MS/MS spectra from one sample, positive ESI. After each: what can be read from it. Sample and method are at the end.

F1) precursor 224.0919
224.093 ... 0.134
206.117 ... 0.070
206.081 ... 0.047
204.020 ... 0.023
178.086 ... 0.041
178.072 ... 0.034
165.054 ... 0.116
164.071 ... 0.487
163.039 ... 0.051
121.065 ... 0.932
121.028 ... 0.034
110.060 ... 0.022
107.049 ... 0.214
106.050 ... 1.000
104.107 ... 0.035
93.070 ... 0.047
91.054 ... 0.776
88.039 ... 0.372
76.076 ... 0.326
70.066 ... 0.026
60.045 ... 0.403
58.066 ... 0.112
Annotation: Ion formula C11H14NO4+; adduct and structure open. Likely class: Carboxylic acids and derivatives. Elutes at 1.5 min.
Peak formulas, by exact mass: 58.066 C3H8N+; 60.045 C2H6NO+; 76.076 C3H10NO+; 88.039 C3H6NO2+; 91.054 C7H7+; 93.070 C7H9+; 106.050 C3H8NO3+; 107.049 C7H7O+; 121.065 C8H9O+; 163.039 C9H7O3+ (C2H7NO lost); 164.071 C9H10NO2+ (C2H4O2 lost); 165.054 C9H9O3+ (C2H5NO lost); 178.086 C10H12NO2+ (CH2O2 lost); 206.081 C11H12NO3+ (H2O lost); 224.093 C11H14NO4+ precursor

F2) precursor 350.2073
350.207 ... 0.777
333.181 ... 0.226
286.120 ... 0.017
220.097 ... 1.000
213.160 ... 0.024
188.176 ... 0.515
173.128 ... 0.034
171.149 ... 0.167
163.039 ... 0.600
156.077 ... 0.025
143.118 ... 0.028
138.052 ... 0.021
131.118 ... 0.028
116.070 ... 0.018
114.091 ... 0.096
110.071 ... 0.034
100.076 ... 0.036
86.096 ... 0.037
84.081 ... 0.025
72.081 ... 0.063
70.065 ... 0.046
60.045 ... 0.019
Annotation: C18H28N3O4+; most likely C18H27N3O4 as [M+H]+. No structure assigned. Likely class: Phenols. Elutes at 1.7 min.
Possible structures for C18H27N3O4 [M+H]+ (probability): CC(=O)NCCCCNCCCNC(=O)C=Cc1ccc(O)c(O)c1 (in silico): 0.14; CC(=O)NCCCNCCCCNC(=O)C=Cc1ccc(O)c(O)c1 (in silico): 0.09; other: 0.77
Peak formulas, by exact mass: 70.065 C4H8N+; 72.081 C4H10N+; 114.091 C6H12NO+; 163.039 C9H7O3+; 171.149 C9H19N2O+; 188.176 C9H22N3O+; 220.097 C12H14NO3+; 333.181 C18H25N2O4+ (NH3 lost); 350.207 C18H28N3O4+ precursor

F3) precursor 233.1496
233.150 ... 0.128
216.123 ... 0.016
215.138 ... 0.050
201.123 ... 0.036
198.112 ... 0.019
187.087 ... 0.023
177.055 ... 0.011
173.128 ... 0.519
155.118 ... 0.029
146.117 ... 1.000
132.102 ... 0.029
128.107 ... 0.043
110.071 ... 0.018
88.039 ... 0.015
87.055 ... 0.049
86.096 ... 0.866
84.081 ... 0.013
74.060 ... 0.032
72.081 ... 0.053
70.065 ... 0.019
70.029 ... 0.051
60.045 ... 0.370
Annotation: Level 3: related to the [M+H]+ ion of Ser-Ile, CCC(C)C(NC(=O)C(N)CO)C(=O)O, with +CH2 (+14.0157 Da). Likely C10H20N2O4, observed as [M+H]+. Likely change: one more CH2 (methylated form or homolog). The scaffold is a hypothesis. Elutes at 1.7 min.
Peak formulas, by exact mass: 60.045 C2H6NO+; 70.065 C4H8N+; 72.081 C4H10N+; 74.060 C3H8NO+; 84.081 C5H10N+; 86.096 C5H12N+; 87.055 C3H7N2O+; 88.039 C3H6NO2+; 128.107 C7H14NO+; 132.102 C6H14NO2+; 146.117 C7H16NO2+ (C3H5NO2 lost); 155.118 C8H15N2O+ (C2H6O3 lost); 173.128 C8H17N2O2+ (C2H4O2 lost); 201.123 C9H17N2O3+ (CH4O lost); 215.138 C10H19N2O3+ (H2O lost); 216.123 C10H18NO4+ (NH3 lost); 233.150 C10H21N2O4+ precursor

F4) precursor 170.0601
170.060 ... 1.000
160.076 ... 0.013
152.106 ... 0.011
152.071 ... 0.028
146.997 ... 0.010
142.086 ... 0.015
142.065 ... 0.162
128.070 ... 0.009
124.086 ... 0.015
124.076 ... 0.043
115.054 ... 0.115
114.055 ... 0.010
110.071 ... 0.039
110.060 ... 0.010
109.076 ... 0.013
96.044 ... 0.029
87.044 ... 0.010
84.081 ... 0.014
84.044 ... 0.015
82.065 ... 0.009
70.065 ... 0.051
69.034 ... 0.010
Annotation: Ion formula C11H8NO+; adduct and structure open. Elutes at 1.2 min.
Peak formulas, by exact mass: 115.054 C9H7+ (C2HNO lost); 142.065 C10H8N+ (CO lost); 170.060 C11H8NO+ precursor

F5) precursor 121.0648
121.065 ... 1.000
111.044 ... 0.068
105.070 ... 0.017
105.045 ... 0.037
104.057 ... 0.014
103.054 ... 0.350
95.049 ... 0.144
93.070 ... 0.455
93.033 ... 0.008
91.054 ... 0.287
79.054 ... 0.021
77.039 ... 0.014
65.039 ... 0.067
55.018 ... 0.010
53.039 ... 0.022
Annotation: Ion formula C8H9O+; adduct and structure open. Possibly formed in the source. Elutes at 1.6 min.
Peak formulas, by exact mass: 53.039 C4H5+ (C4H4O lost); 65.039 C5H5+ (C3H4O lost); 79.054 C6H7+ (C2H2O lost); 91.054 C7H7+ (CH2O lost); 93.070 C7H9+ (CO lost); 95.049 C6H7O+ (C2H2 lost); 103.054 C8H7+ (H2O lost); 121.065 C8H9O+ precursor

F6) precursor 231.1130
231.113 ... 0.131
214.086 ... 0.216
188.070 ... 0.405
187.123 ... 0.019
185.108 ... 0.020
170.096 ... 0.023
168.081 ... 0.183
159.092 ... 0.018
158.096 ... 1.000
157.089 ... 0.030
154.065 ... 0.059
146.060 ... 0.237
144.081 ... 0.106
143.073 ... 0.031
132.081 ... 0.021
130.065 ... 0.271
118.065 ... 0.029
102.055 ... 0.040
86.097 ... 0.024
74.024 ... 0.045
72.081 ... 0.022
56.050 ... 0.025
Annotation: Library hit: Tetrahydroharman-3-carboxylic acid; C13H14N2O2; [M+H]+; CC1NC(C(=O)O)Cc2c1[nH]c1ccccc21. Class: Alkaloids and derivatives > Harmala alkaloids. Elutes at 1.8 min.
Peak formulas, by exact mass: 56.050 C3H6N+; 74.024 C2H4NO2+; 102.055 C4H8NO2+; 118.065 C8H8N+; 130.065 C9H8N+ indolylmethyl (quinolinium); 132.081 C9H10N+ (C4H5NO2 lost); 144.081 C10H10N+ (C3H5NO2 lost); 146.060 C9H8NO+ (C4H7NO lost); 154.065 C11H8N+ (C2H7NO2 lost); 158.096 C11H12N+ (C2H3NO2 lost); 159.092 C10H11N2+ tryptophan immonium; 168.081 C12H10N+ (CH5NO2 lost); 170.096 C12H12N+ (CH3NO2 lost); 185.108 C12H13N2+ (CH2O2 lost); 187.123 C12H15N2+ (CO2 lost); 188.070 C11H10NO2+ (C2H5N lost); 214.086 C13H12NO2+ (NH3 lost); 231.113 C13H15N2O2+ precursor

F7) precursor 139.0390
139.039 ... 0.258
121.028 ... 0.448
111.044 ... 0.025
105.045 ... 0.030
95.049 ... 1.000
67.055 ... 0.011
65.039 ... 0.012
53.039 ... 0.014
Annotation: C7H7O3+; most likely C7H6O3 as [M+H]+. No structure assigned. Likely class: Benzene and substituted derivatives. Elutes at 1.3 min.
Possible structures for C7H6O3 [M+H]+ (probability): 4-Hydroxybenzoic acid, O=C(O)c1ccc(O)cc1: 0.36; 3-hydroxybenzoic acid, O=C(O)c1cccc(O)c1: 0.12; Salicylic acid, O=C(O)c1ccccc1O: 0.03; other: 0.49
Peak formulas, by exact mass: 95.049 C6H7O+ (CO2 lost); 121.028 C7H5O2+ (H2O lost); 139.039 C7H7O3+ precursor

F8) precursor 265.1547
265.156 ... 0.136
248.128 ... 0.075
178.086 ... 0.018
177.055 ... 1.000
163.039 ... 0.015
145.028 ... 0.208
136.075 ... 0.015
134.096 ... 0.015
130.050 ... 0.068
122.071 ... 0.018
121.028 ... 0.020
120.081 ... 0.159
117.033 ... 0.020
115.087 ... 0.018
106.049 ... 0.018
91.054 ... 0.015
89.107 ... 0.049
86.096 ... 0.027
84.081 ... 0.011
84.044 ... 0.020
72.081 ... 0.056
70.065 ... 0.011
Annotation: Putatively Feruloylputrescine (C14H20N2O3, [M+H]+): COc1cc(C=CC(=O)NCCCCN)ccc1O Regioisomers cannot be ruled out by MS2. Belongs to Phenylpropanoids and polyketides / Cinnamic acids and derivatives. Elutes at 1.7 min.
Peak formulas, by exact mass: 72.081 C4H10N+ (piece *CCCCN); 89.107 C4H13N2+ (piece *NCCCCN); 115.087 C5H11N2O+ (piece *C(=O)NCCCCN); 117.033 C8H5O+; 145.028 C9H5O2+; 177.055 C10H9O3+ feruloyl acylium; 248.128 C14H18NO3+ (NH3 lost); 265.156 C14H21N2O3+ precursor

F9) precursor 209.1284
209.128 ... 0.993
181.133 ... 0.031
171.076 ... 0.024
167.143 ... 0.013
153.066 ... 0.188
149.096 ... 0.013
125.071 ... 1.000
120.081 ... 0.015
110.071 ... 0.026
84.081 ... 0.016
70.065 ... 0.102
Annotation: Ion formula C11H17N2O2+; adduct and structure open. Elutes at 1.1 min.
Peak formulas, by exact mass: 70.065 C4H8N+; 125.071 C6H9N2O+ (C5H8O lost); 153.066 C7H9N2O2+ (C4H8 lost); 209.128 C11H17N2O2+ precursor

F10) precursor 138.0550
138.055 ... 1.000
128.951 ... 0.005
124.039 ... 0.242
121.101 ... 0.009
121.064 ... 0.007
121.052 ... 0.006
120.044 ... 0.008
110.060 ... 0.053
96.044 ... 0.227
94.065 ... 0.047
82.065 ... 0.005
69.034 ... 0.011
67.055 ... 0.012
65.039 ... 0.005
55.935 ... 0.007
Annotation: Ion formula C7H8NO2+; adduct and structure open. Likely class: Pyridines and derivatives. Elutes at 1.5 min.
Peak formulas, by exact mass: 67.055 C5H7+ (C2HNO2 lost); 69.034 C4H5O+ (C3H3NO lost); 94.065 C6H8N+ (CO2 lost); 96.044 C5H6NO+ (C2H2O lost); 110.060 C6H8NO+ (CO lost); 124.039 C6H6NO2+ (CH2 lost); 138.055 C7H8NO2+ precursor

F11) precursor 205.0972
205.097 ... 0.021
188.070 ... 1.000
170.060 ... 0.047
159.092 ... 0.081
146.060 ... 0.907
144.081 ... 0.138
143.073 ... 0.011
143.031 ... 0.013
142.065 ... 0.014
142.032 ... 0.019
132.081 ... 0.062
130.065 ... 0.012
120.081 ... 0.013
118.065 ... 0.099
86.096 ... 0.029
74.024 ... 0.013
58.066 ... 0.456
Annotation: Tryptophan, C11H12N2O2, [M+H]+, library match (level 2). SMILES NC(Cc1c[nH]c2ccccc12)C(=O)O The spectrum does not separate it from O=C(O)CNCc1c[nH]c2ccccc12. Elutes at 1.2 min.
Peak formulas, by exact mass: 74.024 C2H4NO2+; 118.065 C8H8N+ (C3H5NO2 lost); 130.065 C9H8N+ (C2H5NO2 lost); 132.081 C9H10N+ (C2H3NO2 lost); 142.065 C10H8N+ (CH5NO2 lost); 144.081 C10H10N+ (CH3NO2 lost); 146.060 C9H8NO+ (C2H5NO lost); 159.092 C10H11N2+ (CH2O2 lost); 170.060 C11H8NO+ (H2O + NH3 lost); 188.070 C11H10NO2+ (NH3 lost); 205.097 C11H13N2O2+ precursor

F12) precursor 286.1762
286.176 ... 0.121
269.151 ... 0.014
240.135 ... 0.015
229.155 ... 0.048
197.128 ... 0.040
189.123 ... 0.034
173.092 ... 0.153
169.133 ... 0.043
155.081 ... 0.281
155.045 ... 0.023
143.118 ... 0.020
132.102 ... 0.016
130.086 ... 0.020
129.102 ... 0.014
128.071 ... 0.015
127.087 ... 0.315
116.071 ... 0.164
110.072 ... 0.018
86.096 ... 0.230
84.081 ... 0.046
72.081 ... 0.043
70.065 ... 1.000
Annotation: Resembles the [M+H]+ spectrum of diprotin A (CCC(C)C(N)C(=O)N1CCCC1C(=O)NC(C(=O)O)C(C)CC, m/z 342.2387); the precursor differs by -C4H8. So [M+H]+ of C13H23N3O4. Treat the relationship as a lead only. Elutes at 1.2 min.
Peak formulas, by exact mass: 70.065 C4H8N+; 72.081 C4H10N+; 84.081 C5H10N+; 86.096 C5H12N+; 116.071 C5H10NO2+; 127.087 C6H11N2O+; 129.102 C6H13N2O+; 132.102 C6H14NO2+; 155.081 C7H11N2O2+; 173.092 C7H13N2O3+; 229.155 C11H21N2O3+ (C2H3NO lost); 286.176 C13H24N3O4+ precursor

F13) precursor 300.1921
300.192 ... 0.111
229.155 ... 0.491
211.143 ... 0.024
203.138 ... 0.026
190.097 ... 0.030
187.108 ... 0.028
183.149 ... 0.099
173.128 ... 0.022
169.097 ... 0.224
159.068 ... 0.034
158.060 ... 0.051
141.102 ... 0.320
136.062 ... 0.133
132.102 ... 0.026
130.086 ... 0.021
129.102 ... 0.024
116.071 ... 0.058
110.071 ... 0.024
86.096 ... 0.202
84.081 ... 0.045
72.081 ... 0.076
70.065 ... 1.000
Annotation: Ion formula C14H26N3O4+; adduct and structure open. Elutes at 1.3 min.
Peak formulas, by exact mass: 70.065 C4H8N+; 72.081 C4H10N+; 84.081 C5H10N+; 86.096 C5H12N+; 116.071 C5H10NO2+; 141.102 C7H13N2O+; 158.060 C10H8NO+; 169.097 C8H13N2O2+; 183.149 C10H19N2O+; 229.155 C11H21N2O3+ (C3H5NO lost); 300.192 C14H26N3O4+ precursor

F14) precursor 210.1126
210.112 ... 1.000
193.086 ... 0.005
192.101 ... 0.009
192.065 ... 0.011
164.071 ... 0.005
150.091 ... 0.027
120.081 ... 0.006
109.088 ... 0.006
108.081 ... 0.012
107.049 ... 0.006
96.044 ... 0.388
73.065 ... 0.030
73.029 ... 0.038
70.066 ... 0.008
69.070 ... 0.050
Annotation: Tentative composition C11H16NO3+. Elutes at 1.5 min.
Possible structures for C11H15NO3 [M+H]+ (probability): 6-(4-oxo-1-pyridinyl)hexanoic acid, O=C(O)CCCCCn1ccc(=O)cc1: 0.11; 6-pyridin-3-yloxyhexanoic acid, O=C(O)CCCCCOc1cccnc1: 0.05; other: 0.84
Peak formulas, by exact mass: 69.070 C5H9+; 73.029 C3H5O2+; 73.065 C4H9O+; 96.044 C5H6NO+; 150.091 C9H12NO+ (C2H4O2 lost); 210.112 C11H16NO3+ precursor

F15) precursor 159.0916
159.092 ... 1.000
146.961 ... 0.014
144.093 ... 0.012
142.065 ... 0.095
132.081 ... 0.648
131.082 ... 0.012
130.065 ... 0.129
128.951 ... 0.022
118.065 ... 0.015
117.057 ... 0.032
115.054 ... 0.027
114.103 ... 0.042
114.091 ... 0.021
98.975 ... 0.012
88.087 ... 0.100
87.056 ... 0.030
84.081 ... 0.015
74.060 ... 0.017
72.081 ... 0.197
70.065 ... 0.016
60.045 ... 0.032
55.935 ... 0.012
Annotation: C10H11N2+; most likely C10H10N2 as [M+H]+. No structure assigned. Elutes at 1.2 min.
Possible structures for C10H10N2 [M+H]+ (probability): 1,2,3,4-tetrahydropyrrolo[2,3-b]indole, c1ccc2c3c([nH]c2c1)NCC3: 0.14; other: 0.86
Peak formulas, by exact mass: 115.054 C9H7+ (CH4N2 lost); 130.065 C9H8N+ (CH3N lost); 132.081 C9H10N+ (HCN lost); 142.065 C10H8N+ (NH3 lost); 159.092 C10H11N2+ precursor

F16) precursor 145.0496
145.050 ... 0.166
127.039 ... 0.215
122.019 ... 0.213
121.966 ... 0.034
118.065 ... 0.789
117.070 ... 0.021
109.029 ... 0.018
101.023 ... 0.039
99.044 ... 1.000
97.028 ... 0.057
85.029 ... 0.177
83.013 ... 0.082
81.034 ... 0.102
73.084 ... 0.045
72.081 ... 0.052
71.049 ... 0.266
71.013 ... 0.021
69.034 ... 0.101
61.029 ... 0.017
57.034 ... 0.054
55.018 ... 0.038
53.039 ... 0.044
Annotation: Ion formula C6H9O4+; adduct and structure open. Elutes at 1.5 min.
Peak formulas, by exact mass: 53.039 C4H5+ (C2H4O4 lost); 57.034 C3H5O+ (C3H4O3 lost); 69.034 C4H5O+ (C2H4O3 lost); 71.049 C4H7O+ (C2H2O3 lost); 81.034 C5H5O+ (CH2O2 + H2O lost); 83.013 C4H3O2+ (C2H6O2 lost); 85.029 C4H5O2+ (C2H4O2 lost); 97.028 C5H5O2+ (CH4O2 lost); 99.044 C5H7O2+ (CH2O2 lost); 127.039 C6H7O3+ (H2O lost); 145.050 C6H9O4+ precursor

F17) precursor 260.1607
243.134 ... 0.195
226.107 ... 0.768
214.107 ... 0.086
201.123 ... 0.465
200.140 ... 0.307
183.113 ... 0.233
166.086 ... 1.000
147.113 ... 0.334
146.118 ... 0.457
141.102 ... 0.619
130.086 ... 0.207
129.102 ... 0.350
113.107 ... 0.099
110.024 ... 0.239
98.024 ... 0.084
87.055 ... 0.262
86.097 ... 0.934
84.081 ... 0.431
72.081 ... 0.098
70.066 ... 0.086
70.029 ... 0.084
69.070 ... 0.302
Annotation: C11H22N3O4+; most likely C11H21N3O4 as [M+H]+. No structure assigned. Likely class: Carboxylic acids and derivatives. Elutes at 1.7 min.
Possible structures for C11H21N3O4 [M+H]+ (probability): CCC(C)C(NC(=O)C(N)CC(N)=O)C(=O)OC (in silico): 0.10; other: 0.90
Peak formulas, by exact mass: 69.070 C5H9+; 70.029 C3H4NO+; 70.066 C4H8N+; 72.081 C4H10N+; 84.081 C5H10N+; 86.097 C5H12N+; 87.055 C3H7N2O+; 98.024 C4H4NO2+; 110.024 C5H4NO2+; 113.107 C6H13N2+; 129.102 C6H13N2O+; 130.086 C6H12NO2+; 141.102 C7H13N2O+; 146.118 C7H16NO2+; 147.113 C6H15N2O2+; 166.086 C9H12NO2+ (C2H10N2O2 lost); 183.113 C9H15N2O2+ (C2H7NO2 lost); 200.140 C9H18N3O2+ (C2H4O2 lost); 201.123 C9H17N2O3+ (C2H5NO lost); 214.107 C10H16NO4+ (CH6N2 lost); 243.134 C11H19N2O4+ (NH3 lost)

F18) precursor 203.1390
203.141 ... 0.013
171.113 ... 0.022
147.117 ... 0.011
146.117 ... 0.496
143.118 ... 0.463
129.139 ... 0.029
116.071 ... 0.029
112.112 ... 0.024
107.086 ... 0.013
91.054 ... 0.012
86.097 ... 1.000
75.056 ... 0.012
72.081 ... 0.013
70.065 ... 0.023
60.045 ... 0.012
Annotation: Ion formula C9H19N2O3+; adduct and structure open. Likely class: Carboxylic acids and derivatives. Elutes at 1.8 min.
Peak formulas, by exact mass: 86.097 C5H12N+; 143.118 C7H15N2O+ (C2H4O2 lost); 146.117 C7H16NO2+ (C2H3NO lost); 203.141 C9H19N2O3+ precursor

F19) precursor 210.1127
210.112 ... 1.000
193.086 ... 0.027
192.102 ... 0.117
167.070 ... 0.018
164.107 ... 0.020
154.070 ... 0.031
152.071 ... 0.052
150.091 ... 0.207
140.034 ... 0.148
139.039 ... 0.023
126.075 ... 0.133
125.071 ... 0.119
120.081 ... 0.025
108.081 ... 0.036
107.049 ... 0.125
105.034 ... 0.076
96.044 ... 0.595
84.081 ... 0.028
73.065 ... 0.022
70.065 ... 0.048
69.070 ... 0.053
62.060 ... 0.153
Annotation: Ion formula C11H16NO3+; adduct and structure open. Elutes at 1.1 min.
Possible structures for C11H15NO3 [M+H]+ (probability): NCCOC(=O)CCc1ccc(O)cc1 (in silico): 0.05; NCCOC(=O)CCc1ccccc1O: 0.05; other: 0.90
Peak formulas, by exact mass: 62.060 C2H8NO+; 69.070 C5H9+; 70.065 C4H8N+; 84.081 C5H10N+; 96.044 C5H6NO+; 105.034 C7H5O+; 107.049 C7H7O+; 108.081 C7H10N+; 120.081 C8H10N+ (C3H6O3 lost); 140.034 C6H6NO3+ (C5H10 lost); 150.091 C9H12NO+ (C2H4O2 lost); 152.071 C8H10NO2+ (C3H6O lost); 192.102 C11H14NO2+ (H2O lost); 193.086 C11H13O3+ (NH3 lost); 210.112 C11H16NO3+ precursor

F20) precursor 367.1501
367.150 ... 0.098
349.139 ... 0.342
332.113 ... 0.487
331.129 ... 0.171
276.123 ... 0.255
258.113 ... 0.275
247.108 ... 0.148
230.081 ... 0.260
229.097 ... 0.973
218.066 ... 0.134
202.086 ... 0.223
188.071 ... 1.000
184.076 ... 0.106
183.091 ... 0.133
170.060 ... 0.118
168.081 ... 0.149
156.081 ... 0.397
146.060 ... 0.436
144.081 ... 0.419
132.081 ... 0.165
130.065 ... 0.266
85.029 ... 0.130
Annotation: C17H22N2O7, [M+H]+: 1-beta-D-Glucopyranosyl-L-tryptophan or an isomer (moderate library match). NC(Cc1cn(C2OC(CO)C(O)C(O)C2O)c2ccccc12)C(=O)O. Elutes at 1.1 min.
Peak formulas, by exact mass: 85.029 C4H5O2+; 130.065 C9H8N+; 132.081 C9H10N+; 144.081 C10H10N+; 146.060 C9H8NO+; 156.081 C11H10N+; 168.081 C12H10N+; 170.060 C11H8NO+; 183.091 C12H11N2+; 184.076 C12H10NO+; 188.071 C11H10NO2+; 202.086 C12H12NO2+; 218.066 C8H12NO6+; 229.097 C13H13N2O2+; 230.081 C13H12NO3+; 258.113 C15H16NO3+; 276.123 C15H18NO4+ (C2H5NO3 lost); 332.113 C17H18NO6+ (H2O + NH3 lost); 367.150 C17H23N2O7+ precursor

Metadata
Source given for the study: environmental samples
Mass spectrometer: Q Exactive
Study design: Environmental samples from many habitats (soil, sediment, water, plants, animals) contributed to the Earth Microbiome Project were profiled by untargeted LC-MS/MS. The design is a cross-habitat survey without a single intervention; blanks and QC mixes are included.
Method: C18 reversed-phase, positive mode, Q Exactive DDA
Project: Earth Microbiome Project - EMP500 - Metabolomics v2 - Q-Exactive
